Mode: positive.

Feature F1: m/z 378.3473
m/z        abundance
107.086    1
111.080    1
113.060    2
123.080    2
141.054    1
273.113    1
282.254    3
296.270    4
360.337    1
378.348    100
Ion C23H44N3O+, likely [M+H]+ of C23H43N3O; structure open. Estimated probability 0.91. Elutes at 314 s.
Peak assignments: 107.086 = C8H11+ | 111.080 = C7H11O+ | 123.080 = C8H11O+ | 282.254 = C16H32N3O+ | 296.270 = C17H34N3O+ | 360.337 = C23H42N3+ | 378.348 = precursor

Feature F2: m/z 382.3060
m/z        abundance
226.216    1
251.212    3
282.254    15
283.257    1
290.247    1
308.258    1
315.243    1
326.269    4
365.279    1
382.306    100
Ion C21H40N3O3+, likely [M+H]+ of C21H39N3O3; structure open. Estimated probability 0.87. Elutes at 315 s.
Peak assignments: 226.216 = C14H28NO+ | 251.212 = C15H27N2O+ | 282.254 = C16H32N3O+ | 290.247 = C19H32NO+ | 308.258 = C19H34NO2+ | 315.243 = C20H31N2O+ | 326.269 = C19H36NO3+ | 365.279 = C21H37N2O3+ | 382.306 = precursor

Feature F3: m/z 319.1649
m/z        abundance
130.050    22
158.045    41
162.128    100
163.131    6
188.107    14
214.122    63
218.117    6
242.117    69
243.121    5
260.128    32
Level 3: related to the [M+H]+ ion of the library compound, CC(=O)NC(CC(=O)c1ccccc1N)C(=O)O, with +C5H8 (+68.0626 Da). Likely C17H22N2O4, observed as [M+H]+. The scaffold is a hypothesis. Elutes at 315 s.
Peak assignments: 130.050 = C5H8NO3+ | 158.045 = C6H8NO4+ | 162.128 = C11H16N+ | 188.107 = C12H14NO+ | 214.122 = C14H16NO+ | 218.117 = C13H16NO2+ | 242.117 = C15H16NO2+ | 260.128 = C15H18NO3+

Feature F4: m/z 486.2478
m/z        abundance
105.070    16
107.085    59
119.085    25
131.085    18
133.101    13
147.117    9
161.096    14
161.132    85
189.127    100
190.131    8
Precursor ion composition C27H36NO7+; no structure assigned. Elutes at 317 s.
Peak assignments: 105.070 = C8H9+ | 107.085 = C8H11+ | 119.085 = C9H11+ | 131.085 = C10H11+ | 133.101 = C10H13+ | 147.117 = C11H15+ | 161.096 = C11H13O+ | 161.132 = C12H17+ | 189.127 = C13H17O+

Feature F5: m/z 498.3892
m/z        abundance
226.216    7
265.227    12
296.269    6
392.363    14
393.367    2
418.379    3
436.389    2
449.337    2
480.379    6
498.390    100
Tentative composition C27H52N3O5+. Estimated probability 0.81. Elutes at 318 s.
Peak assignments: 226.216 = C14H28NO+ | 265.227 = C16H29N2O+ | 296.269 = C17H34N3O+ | 392.363 = C24H46N3O+ | 418.379 = C26H48N3O+ | 436.389 = C26H50N3O2+ | 449.337 = C26H45N2O4+ | 480.379 = C27H50N3O4+ | 498.390 = precursor

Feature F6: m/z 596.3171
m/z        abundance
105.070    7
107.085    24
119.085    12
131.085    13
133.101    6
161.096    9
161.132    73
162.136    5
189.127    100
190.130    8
Ion C29H46N3O10+, likely [M+NH4]+ of C29H42N2O10; structure open. This ion alone may not settle the call. Estimated probability 0.90. Elutes at 319 s.
Peak assignments: 105.070 = C8H9+ | 107.085 = C8H11+ | 119.085 = C9H11+ | 131.085 = C10H11+ | 133.101 = C10H13+ | 161.096 = C11H13O+ | 161.132 = C12H17+ | 189.127 = C13H17O+

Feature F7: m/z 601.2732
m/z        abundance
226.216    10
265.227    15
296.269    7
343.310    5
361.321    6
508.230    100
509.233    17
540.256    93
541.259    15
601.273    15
Ion C29H42N2NaO10+, likely [M+Na]+ of C29H42N2O10; structure open. Estimated probability 0.94. Elutes at 319 s.
Peak assignments: 226.216 = C14H28NO+ | 265.227 = C16H29N2O+ | 343.310 = C23H39N2+ | 508.230 = C27H35NNaO7+ | 540.256 = C28H39NNaO8+ | 601.273 = precursor

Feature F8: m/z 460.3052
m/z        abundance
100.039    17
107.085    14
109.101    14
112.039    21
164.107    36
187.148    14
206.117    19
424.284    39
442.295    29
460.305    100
Ion formula C27H42NO5+; adduct and structure open. Estimated probability 1.00. Elutes at 322 s.
Peak assignments: 100.039 = C4H6NO2+ | 107.085 = C8H11+ | 109.101 = C8H13+ | 112.039 = C5H6NO2+ | 164.107 = C10H14NO+ | 187.148 = C14H19+ | 206.117 = C12H16NO2+ | 424.284 = C27H38NO3+ | 442.295 = C27H40NO4+ | 460.305 = precursor

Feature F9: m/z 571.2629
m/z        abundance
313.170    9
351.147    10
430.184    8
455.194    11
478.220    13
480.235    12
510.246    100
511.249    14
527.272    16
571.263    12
Ion C28H40N2NaO9+, likely [M+Na]+ of C28H40N2O9; structure open. Estimated probability 0.97. Elutes at 324 s.
Peak assignments: 313.170 = C22H21N2+ | 430.184 = C21H29NNaO7+ | 478.220 = C26H33NNaO6+ | 480.235 = C26H35NNaO6+ | 510.246 = C27H37NNaO7+ | 527.272 = C27H40N2NaO7+ | 571.263 = precursor

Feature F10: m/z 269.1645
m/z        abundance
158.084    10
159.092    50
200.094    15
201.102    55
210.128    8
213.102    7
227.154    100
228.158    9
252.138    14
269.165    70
Ion formula C17H21N2O+; adduct and structure open. Estimated probability 1.00. Elutes at 324 s.
Peak assignments: 159.092 = C10H11N2+ | 200.094 = C12H12N2O+• | 201.102 = C12H13N2O+ | 210.128 = C15H16N+ | 213.102 = C13H13N2O+ | 227.154 = C15H19N2+ | 252.138 = C17H18NO+ | 269.165 = precursor

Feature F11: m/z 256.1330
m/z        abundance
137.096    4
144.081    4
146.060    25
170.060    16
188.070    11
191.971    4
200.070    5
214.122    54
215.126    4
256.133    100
Ion formula C16H18NO2+; adduct and structure open. Possibly formed in the source. Estimated probability 1.00. Elutes at 325 s.
Peak assignments: 137.096 = C9H13O+ | 144.081 = C10H10N+ | 146.060 = C9H8NO+ | 170.060 = C11H8NO+ | 188.070 = C11H10NO2+ | 200.070 = C12H10NO2+ | 214.122 = C14H16NO+ | 256.133 = precursor

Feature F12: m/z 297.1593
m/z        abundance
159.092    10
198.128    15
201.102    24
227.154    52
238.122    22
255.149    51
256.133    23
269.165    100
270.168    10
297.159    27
Ion formula C18H21N2O2+; adduct and structure open. Estimated probability 1.00. Elutes at 325 s.
Peak assignments: 159.092 = C10H11N2+ | 198.128 = C14H16N+ | 201.102 = C12H13N2O+ | 227.154 = C15H19N2+ | 238.122 = C16H16NO+ | 255.149 = C16H19N2O+ | 256.133 = C16H18NO2+ | 269.165 = C17H21N2O+ | 297.159 = precursor

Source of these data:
Organism or sample type: Streptomyces sp.
MS platform: Q Exactive
Sample: method: C18 reversed phase, positive mode DDA, Q Exactive; extract: methanol; time: 14 days; medium: ISP-2 agar; material: culture extract
Study: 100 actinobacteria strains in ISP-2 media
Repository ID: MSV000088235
